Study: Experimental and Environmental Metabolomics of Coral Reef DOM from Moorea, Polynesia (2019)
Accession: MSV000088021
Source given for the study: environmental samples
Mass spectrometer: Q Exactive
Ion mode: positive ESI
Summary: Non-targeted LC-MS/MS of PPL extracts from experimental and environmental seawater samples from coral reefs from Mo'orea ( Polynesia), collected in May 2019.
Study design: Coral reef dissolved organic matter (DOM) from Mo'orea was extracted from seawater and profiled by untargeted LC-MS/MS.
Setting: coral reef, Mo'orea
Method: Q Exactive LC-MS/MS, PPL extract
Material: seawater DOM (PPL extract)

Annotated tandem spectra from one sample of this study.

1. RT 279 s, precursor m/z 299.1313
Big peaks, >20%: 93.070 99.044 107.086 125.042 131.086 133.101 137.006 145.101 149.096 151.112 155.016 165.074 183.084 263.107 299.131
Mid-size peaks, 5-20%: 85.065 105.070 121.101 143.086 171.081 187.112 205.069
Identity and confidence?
Composition C15H23O4S+; not identified further. Estimated probability 0.97.

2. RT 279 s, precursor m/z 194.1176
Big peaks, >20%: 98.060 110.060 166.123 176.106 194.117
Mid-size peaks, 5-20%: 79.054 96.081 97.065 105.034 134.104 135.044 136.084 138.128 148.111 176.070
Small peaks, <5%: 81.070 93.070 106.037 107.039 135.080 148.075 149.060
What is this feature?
Assigned ions: 176.106 C11H14NO+, 166.123 C10H16NO+, 110.060 C6H8NO+, 98.060 C5H8NO+. Composition C11H16NO2+; not identified further. Estimated probability 0.99.

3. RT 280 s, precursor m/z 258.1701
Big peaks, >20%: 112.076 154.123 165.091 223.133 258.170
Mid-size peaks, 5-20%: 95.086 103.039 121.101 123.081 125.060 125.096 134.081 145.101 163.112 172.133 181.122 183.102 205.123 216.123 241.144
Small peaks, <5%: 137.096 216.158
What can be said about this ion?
Peaks explained: 223.133 C13H19O3+, 165.091 C10H13O2+, 154.123 C9H16NO+. Composition C13H24NO4+; not identified further. Estimated probability 1.00.

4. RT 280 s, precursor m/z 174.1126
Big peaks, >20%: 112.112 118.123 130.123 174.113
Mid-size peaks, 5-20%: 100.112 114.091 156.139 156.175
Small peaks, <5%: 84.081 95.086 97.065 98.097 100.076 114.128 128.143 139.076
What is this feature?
Composition C8H16NO3+; not identified further. May be an in-source fragment. Estimated probability 0.99.

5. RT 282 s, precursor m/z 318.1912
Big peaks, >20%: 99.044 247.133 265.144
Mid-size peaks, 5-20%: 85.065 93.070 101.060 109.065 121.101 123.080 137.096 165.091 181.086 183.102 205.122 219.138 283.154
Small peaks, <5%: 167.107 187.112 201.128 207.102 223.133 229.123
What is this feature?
Ion C15H28NO6+, likely [M+NH4]+ of C15H24O6; structure open. Estimated probability 0.98.
